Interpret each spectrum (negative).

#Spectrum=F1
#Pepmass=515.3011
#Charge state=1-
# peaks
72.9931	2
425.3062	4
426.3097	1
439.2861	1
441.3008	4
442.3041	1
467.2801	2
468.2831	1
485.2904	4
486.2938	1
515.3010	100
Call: Ion formula C30H43O7-; adduct and structure open. Collision energy 27.5.
Fragment ions: 515.3010: precursor | 485.2904: C29H41O6- (CH2O lost) | 467.2801: C29H39O5- (CH4O2 lost) | 441.3008: C28H41O4- (C2H2O3 lost) | 439.2861: C28H39O4- (C2H4O3 lost) | 425.3062: C28H41O3- (C2H2O4 lost) | 72.9931: C2HO3-

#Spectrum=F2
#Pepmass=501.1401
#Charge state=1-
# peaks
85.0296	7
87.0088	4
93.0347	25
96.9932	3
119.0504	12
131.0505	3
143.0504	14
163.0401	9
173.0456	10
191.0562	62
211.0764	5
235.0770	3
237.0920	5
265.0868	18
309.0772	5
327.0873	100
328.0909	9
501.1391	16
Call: Likely formula C25H26O11 ([M-H]-, ion C25H25O11-). Collision energy 27.5.
Fragment ions: 501.1391: precursor | 327.0873: C18H15O6- | 309.0772: C18H13O5- | 265.0868: C17H13O3- | 237.0920: C16H13O2- | 211.0764: C14H11O2- | 191.0562: C7H11O6- | 173.0456: C7H9O5- | 163.0401: C9H7O3- | 143.0504: C10H7O- | 119.0504: C8H7O- | 93.0347: C6H5O- | 85.0296: C4H5O2-
Chance of each structure for C25H26O11 [M-H]-: O=C(O)C1C(c2ccc(O)cc2)C(C(=O)OC2CC(O)(C(=O)O)CC(O)C2O)C1c1ccc(O)cc1 (in silico) 0.15 | none of these 0.85

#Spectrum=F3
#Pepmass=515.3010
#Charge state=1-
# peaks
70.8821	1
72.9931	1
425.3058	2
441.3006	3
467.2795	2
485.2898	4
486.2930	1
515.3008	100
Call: Ion formula C30H43O7-; adduct and structure open. Collision energy 27.5.
Fragment ions: 515.3008: precursor | 485.2898: C29H41O6- (CH2O lost) | 467.2795: C29H39O5- (CH4O2 lost) | 441.3006: C28H41O4- (C2H2O3 lost) | 425.3058: C28H41O3- (C2H2O4 lost) | 72.9931: C2HO3-

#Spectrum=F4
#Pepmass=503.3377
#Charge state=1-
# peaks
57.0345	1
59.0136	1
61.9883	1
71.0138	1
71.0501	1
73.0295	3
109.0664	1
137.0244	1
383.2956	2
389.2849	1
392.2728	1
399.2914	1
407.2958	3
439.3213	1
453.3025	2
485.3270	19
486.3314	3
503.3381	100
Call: Ion formula C30H47O6-; adduct and structure open. Collision energy 27.5.
Fragment ions: 503.3381: precursor | 485.3270: C30H45O5- (H2O lost) | 453.3025: C29H41O4- (CH6O2 lost) | 439.3213: C29H43O3- (CH2O2 + H2O lost) | 407.2958: C28H39O2- (C2H8O4 lost) | 399.2914: C26H39O3- | 383.2956: C26H39O2- | 73.0295: C3H5O2- | 71.0501: C4H7O- | 59.0136: C2H3O2- | 57.0345: C3H5O-

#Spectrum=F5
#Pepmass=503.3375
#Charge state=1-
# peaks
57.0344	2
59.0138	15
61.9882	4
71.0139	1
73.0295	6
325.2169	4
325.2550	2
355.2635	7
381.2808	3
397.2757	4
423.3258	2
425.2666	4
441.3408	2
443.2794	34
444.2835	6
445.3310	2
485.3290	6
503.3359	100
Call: Ion formula C30H47O6-; adduct and structure open. Collision energy 27.5.
Fragment ions: 503.3359: precursor | 485.3290: C30H45O5- (H2O lost) | 445.3310: C28H45O4- (C2H2O2 lost) | 443.2794: C27H39O5- (C3H8O lost) | 423.3258: C29H43O2- (CH4O4 lost) | 397.2757: C26H37O3- | 381.2808: C26H37O2- | 355.2635: C24H35O2- | 325.2550: C23H33O- | 325.2169: C22H29O2- | 73.0295: C3H5O2- | 59.0138: C2H3O2- | 57.0344: C3H5O-

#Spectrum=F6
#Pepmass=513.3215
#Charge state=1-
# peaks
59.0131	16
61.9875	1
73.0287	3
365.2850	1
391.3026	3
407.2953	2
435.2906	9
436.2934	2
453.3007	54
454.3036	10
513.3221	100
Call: Ion formula C31H45O6-; adduct and structure open. Collision energy 27.5.
Fragment ions: 513.3221: precursor | 453.3007: C29H41O4- (C2H4O2 lost) | 435.2906: C29H39O3- (C2H6O3 lost) | 391.3026: C28H39O- | 73.0287: C3H5O2- | 59.0131: C2H3O2-

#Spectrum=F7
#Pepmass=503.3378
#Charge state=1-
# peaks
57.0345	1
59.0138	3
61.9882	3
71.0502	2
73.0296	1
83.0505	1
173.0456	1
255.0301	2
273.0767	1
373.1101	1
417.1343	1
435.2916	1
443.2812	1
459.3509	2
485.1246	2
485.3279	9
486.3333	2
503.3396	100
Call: Ion formula C30H47O6-; adduct and structure open. Collision energy 27.5.
Fragment ions: 503.3396: precursor | 485.3279: C30H45O5- (H2O lost) | 443.2812: C27H39O5- (C3H8O lost) | 435.2916: C29H39O3- (CH8O3 lost) | 273.0767: C15H13O5- | 173.0456: C7H9O5- | 83.0505: C5H7O- | 73.0296: C3H5O2- | 71.0502: C4H7O- | 59.0138: C2H3O2- | 57.0345: C3H5O-

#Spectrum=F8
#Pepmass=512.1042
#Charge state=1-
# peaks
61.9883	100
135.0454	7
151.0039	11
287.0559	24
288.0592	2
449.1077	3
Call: Precursor ion composition C21H22NO14-; no structure assigned. Collision energy 27.5.
Fragment ions: 287.0559: C15H11O6- | 135.0454: C8H7O2-

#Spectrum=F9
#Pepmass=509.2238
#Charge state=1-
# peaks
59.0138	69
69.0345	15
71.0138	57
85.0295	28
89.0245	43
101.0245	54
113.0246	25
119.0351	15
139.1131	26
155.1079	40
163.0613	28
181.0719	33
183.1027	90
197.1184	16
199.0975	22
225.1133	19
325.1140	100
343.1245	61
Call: Ion formula C22H37O13-; adduct and structure open. Collision energy 27.5.
Fragment ions: 343.1245: C12H23O11- | 325.1140: C12H21O10- | 225.1133: C12H17O4- | 199.0975: C10H15O4- | 197.1184: C11H17O3- | 183.1027: C10H15O3- | 181.0719: C6H13O6- | 163.0613: C6H11O5- | 155.1079: C9H15O2- | 139.1131: C9H15O- | 119.0351: C4H7O4- | 113.0246: C5H5O3- | 101.0245: C4H5O3- | 89.0245: C3H5O3- | 85.0295: C4H5O2- | 71.0138: C3H3O2- | 69.0345: C4H5O- | 59.0138: C2H3O2-

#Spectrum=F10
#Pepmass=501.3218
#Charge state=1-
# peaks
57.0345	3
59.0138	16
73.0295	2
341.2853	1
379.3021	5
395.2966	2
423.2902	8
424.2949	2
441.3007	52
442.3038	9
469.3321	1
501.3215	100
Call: Ion formula C30H45O6-; adduct and structure open. Collision energy 27.5.
Fragment ions: 501.3215: precursor | 441.3007: C28H41O4- (C2H4O2 lost) | 423.2902: C28H39O3- (C2H6O3 lost) | 379.3021: C27H39O- | 73.0295: C3H5O2- | 59.0138: C2H3O2- | 57.0345: C3H5O-

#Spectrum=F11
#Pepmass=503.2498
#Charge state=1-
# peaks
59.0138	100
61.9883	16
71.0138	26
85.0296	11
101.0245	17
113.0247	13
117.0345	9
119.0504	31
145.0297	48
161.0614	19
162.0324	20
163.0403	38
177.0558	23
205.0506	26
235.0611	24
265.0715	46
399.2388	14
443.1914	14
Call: Best ion formula, uncertain: C24H39O11-. Collision energy 27.5.
Fragment ions: 443.1914: C21H31O10- (C3H8O lost) | 399.2388: C21H35O7- | 265.0715: C13H13O6- | 235.0611: C12H11O5- | 205.0506: C11H9O4- | 177.0558: C10H9O3- | 163.0403: C9H7O3- | 162.0324: C9H6O3-• | 161.0614: C10H9O2- | 145.0297: C9H5O2- | 119.0504: C8H7O- | 117.0345: C8H5O- | 113.0247: C5H5O3- | 101.0245: C4H5O3- | 85.0296: C4H5O2- | 71.0138: C3H3O2- | 59.0138: C2H3O2-

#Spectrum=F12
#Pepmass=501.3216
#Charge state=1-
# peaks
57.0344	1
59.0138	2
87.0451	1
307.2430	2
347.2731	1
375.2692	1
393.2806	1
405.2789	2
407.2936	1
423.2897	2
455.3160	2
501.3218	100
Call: Ion formula C30H45O6-; adduct and structure open. Collision energy 27.5.
Fragment ions: 501.3218: precursor | 455.3160: C29H43O4- (CH2O2 lost) | 423.2897: C28H39O3- (C2H6O3 lost) | 405.2789: C28H37O2- (C2H8O4 lost) | 393.2806: C27H37O2- | 375.2692: C27H35O- | 307.2430: C23H31- | 87.0451: C4H7O2- | 59.0138: C2H3O2- | 57.0344: C3H5O-

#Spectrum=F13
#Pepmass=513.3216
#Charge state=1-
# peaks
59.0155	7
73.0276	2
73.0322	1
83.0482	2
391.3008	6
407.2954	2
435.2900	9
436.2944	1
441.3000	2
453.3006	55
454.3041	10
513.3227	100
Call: Ion formula C31H45O6-; adduct and structure open. Collision energy 27.5.
Fragment ions: 513.3227: precursor | 453.3006: C29H41O4- (C2H4O2 lost) | 441.3000: C28H41O4- (C3H4O2 lost) | 435.2900: C29H39O3- (C2H6O3 lost) | 407.2954: C28H39O2- | 391.3008: C28H39O-

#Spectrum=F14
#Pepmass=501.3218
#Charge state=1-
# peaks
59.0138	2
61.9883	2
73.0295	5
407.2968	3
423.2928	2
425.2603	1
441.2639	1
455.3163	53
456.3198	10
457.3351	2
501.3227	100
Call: Ion formula C30H45O6-; adduct and structure open. Collision energy 27.5.
Fragment ions: 501.3227: precursor | 455.3163: C29H43O4- (CH2O2 lost) | 407.2968: C28H39O2- (C2H6O4 lost) | 73.0295: C3H5O2- | 59.0138: C2H3O2-

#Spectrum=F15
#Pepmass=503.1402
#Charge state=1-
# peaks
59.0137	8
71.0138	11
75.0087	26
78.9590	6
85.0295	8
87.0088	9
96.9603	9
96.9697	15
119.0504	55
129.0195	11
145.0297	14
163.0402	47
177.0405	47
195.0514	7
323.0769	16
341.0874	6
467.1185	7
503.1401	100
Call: Likely formula C21H28O14 ([M-H]-, ion C21H27O14-). Likely class: Organooxygen compounds. Collision energy 27.5.
Fragment ions: 503.1401: precursor | 467.1185: C21H23O12- (2 H2O lost) | 341.0874: C15H17O9- | 323.0769: C15H15O8- | 195.0514: C6H11O7- | 177.0405: C6H9O6- | 163.0402: C9H7O3- | 145.0297: C9H5O2- | 129.0195: C5H5O4- | 119.0504: C8H7O- | 87.0088: C3H3O3- | 85.0295: C4H5O2- | 75.0087: C2H3O3- | 71.0138: C3H3O2- | 59.0137: C2H3O2-
Chance of each structure for C21H28O14 [M-H]-: O=C(C=Cc1ccc(OC2OC(CO)C(O)C(O)C2O)cc1)OCC(O)C(O)C(O)C(O)C(=O)O (in silico) 0.11 | none of these 0.89

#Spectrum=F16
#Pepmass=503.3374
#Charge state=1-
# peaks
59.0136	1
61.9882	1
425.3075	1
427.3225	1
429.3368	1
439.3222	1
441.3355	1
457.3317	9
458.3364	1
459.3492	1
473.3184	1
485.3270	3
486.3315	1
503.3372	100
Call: Ion formula C30H47O6-; adduct and structure open. Collision energy 27.5.
Fragment ions: 503.3372: precursor | 485.3270: C30H45O5- (H2O lost) | 459.3492: C29H47O4- (CO2 lost) | 457.3317: C29H45O4- (CH2O2 lost) | 439.3222: C29H43O3- (CH2O2 + H2O lost) | 429.3368: C28H45O3- (C2H2O3 lost) | 427.3225: C28H43O3- (C2H4O3 lost) | 425.3075: C28H41O3- (C2H6O3 lost) | 59.0136: C2H3O2-

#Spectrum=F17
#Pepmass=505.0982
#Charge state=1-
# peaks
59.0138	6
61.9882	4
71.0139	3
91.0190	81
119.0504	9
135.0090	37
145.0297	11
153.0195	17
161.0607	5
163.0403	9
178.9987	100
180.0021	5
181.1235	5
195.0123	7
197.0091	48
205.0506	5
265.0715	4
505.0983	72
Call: Likely formula C23H22O13 ([M-H]-, ion C23H21O13-). Collision energy 27.5.
Fragment ions: 505.0983: precursor | 265.0715: C13H13O6- | 205.0506: C11H9O4- | 197.0091: C8H5O6- | 163.0403: C9H7O3- | 161.0607: C10H9O2- | 153.0195: C7H5O4- | 145.0297: C9H5O2- | 119.0504: C8H7O- | 59.0138: C2H3O2-

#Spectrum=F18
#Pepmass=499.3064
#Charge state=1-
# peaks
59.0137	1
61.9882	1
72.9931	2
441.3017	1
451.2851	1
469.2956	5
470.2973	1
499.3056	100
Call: Ion formula C30H43O6-; adduct and structure open. Collision energy 27.5.
Fragment ions: 499.3056: precursor | 469.2956: C29H41O5- (CH2O lost) | 451.2851: C29H39O4- (CH4O2 lost) | 441.3017: C28H41O4- (C2H2O2 lost) | 72.9931: C2HO3- | 59.0137: C2H3O2-

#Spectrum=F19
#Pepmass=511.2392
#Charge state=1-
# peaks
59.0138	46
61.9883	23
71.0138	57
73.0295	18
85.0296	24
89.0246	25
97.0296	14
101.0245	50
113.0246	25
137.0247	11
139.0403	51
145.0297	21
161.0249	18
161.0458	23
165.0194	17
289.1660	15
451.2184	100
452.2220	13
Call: Ion formula C22H39O13-; adduct and structure open. Collision energy 27.5.
Fragment ions: 451.2184: C20H35O11- (C2H4O2 lost) | 289.1660: C14H25O6- | 165.0194: C8H5O4- | 161.0458: C6H9O5- | 161.0249: C9H5O3- | 145.0297: C9H5O2- | 139.0403: C7H7O3- | 137.0247: C7H5O3- | 113.0246: C5H5O3- | 101.0245: C4H5O3- | 97.0296: C5H5O2- | 89.0246: C3H5O3- | 85.0296: C4H5O2- | 73.0295: C3H5O2- | 71.0138: C3H3O2- | 59.0138: C2H3O2-

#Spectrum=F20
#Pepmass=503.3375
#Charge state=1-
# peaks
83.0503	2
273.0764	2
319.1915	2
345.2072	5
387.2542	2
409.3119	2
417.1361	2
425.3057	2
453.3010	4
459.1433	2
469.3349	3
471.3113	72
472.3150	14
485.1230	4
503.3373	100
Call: Ion formula C30H47O6-; adduct and structure open. Collision energy 27.5.
Fragment ions: 503.3373: precursor | 471.3113: C29H43O5- (CH4O lost) | 453.3010: C29H41O4- (CH6O2 lost) | 345.2072: C21H29O4-

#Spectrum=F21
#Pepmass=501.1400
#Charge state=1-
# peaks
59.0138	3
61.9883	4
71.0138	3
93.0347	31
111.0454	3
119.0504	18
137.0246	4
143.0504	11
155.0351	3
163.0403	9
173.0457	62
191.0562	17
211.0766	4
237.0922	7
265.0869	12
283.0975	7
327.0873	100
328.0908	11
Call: Ion formula C25H25O11-; adduct and structure open. Likely class: Organooxygen compounds. Collision energy 27.5.
Fragment ions: 327.0873: C18H15O6- | 283.0975: C17H15O4- | 265.0869: C17H13O3- | 237.0922: C16H13O2- | 191.0562: C7H11O6- | 173.0457: C7H9O5- | 163.0403: C9H7O3- | 143.0504: C10H7O- | 137.0246: C7H5O3- | 119.0504: C8H7O- | 93.0347: C6H5O-

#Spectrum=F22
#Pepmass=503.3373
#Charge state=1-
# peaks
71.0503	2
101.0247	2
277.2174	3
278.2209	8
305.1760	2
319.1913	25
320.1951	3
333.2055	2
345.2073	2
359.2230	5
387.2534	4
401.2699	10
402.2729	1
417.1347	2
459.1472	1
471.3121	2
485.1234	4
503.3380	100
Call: Ion formula C30H47O6-; adduct and structure open. Collision energy 27.5.
Fragment ions: 503.3380: precursor | 471.3121: C29H43O5- (CH4O lost) | 401.2699: C25H37O4- | 387.2534: C24H35O4- | 359.2230: C22H31O4- | 345.2073: C21H29O4- | 319.1913: C19H27O4- | 305.1760: C18H25O4- | 277.2174: C18H29O2- | 101.0247: C4H5O3- | 71.0503: C4H7O-

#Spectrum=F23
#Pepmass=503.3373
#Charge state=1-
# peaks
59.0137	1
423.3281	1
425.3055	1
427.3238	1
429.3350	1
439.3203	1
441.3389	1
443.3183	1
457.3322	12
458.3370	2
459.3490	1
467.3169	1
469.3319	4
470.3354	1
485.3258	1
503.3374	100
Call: Ion formula C30H47O6-; adduct and structure open. Collision energy 27.5.
Fragment ions: 503.3374: precursor | 485.3258: C30H45O5- (H2O lost) | 467.3169: C30H43O4- (2 H2O lost) | 459.3490: C29H47O4- (CO2 lost) | 457.3322: C29H45O4- (CH2O2 lost) | 443.3183: C28H43O4- (C2H4O2 lost) | 441.3389: C29H45O3- (CH2O3 lost) | 427.3238: C28H43O3- (C2H4O3 lost) | 425.3055: C28H41O3- (C2H6O3 lost) | 423.3281: C29H43O2- (CH4O4 lost) | 59.0137: C2H3O2-

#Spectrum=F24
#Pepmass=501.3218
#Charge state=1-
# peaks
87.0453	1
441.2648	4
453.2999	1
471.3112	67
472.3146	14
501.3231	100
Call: Ion formula C30H45O6-; adduct and structure open. Collision energy 27.5.
Fragment ions: 501.3231: precursor | 471.3112: C29H43O5- (CH2O lost) | 441.2648: C27H37O5- (C3H8O lost)

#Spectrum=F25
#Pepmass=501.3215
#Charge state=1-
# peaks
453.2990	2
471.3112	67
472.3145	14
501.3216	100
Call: Ion formula C30H45O6-; adduct and structure open. Collision energy 27.5.
Fragment ions: 501.3216: precursor | 471.3112: C29H43O5- (CH2O lost)

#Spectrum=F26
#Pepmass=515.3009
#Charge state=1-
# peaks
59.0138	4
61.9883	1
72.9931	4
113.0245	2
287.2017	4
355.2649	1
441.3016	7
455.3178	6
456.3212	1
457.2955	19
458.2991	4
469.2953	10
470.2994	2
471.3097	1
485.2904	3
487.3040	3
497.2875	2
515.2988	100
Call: Ion formula C30H43O7-; adduct and structure open. Collision energy 27.5.
Fragment ions: 515.2988: precursor | 485.2904: C29H41O6- (CH2O lost) | 469.2953: C29H41O5- (CH2O2 lost) | 457.2955: C28H41O5- (C2H2O2 lost) | 441.3016: C28H41O4- (C2H2O3 lost) | 355.2649: C24H35O2- | 287.2017: C19H27O2- | 113.0245: C5H5O3- | 72.9931: C2HO3- | 59.0138: C2H3O2-

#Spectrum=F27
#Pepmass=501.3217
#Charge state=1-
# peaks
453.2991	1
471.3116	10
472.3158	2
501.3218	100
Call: Ion formula C30H45O6-; adduct and structure open. Collision energy 27.5.
Fragment ions: 501.3218: precursor | 471.3116: C29H43O5- (CH2O lost)

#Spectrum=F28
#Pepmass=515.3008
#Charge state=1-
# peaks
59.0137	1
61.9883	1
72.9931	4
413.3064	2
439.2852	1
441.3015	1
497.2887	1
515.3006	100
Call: Ion formula C30H43O7-; adduct and structure open. Collision energy 27.5.
Fragment ions: 515.3006: precursor | 441.3015: C28H41O4- (C2H2O3 lost) | 439.2852: C28H39O4- (C2H4O3 lost) | 413.3064: C27H41O3- | 72.9931: C2HO3- | 59.0137: C2H3O2-

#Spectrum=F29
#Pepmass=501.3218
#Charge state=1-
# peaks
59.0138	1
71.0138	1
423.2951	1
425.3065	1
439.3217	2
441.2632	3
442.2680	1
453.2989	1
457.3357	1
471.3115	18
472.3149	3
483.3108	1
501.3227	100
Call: Ion formula C30H45O6-; adduct and structure open. Collision energy 27.5.
Fragment ions: 501.3227: precursor | 483.3108: C30H43O5- (H2O lost) | 471.3115: C29H43O5- (CH2O lost) | 439.3217: C29H43O3- (CH2O3 lost) | 71.0138: C3H3O2- | 59.0138: C2H3O2-
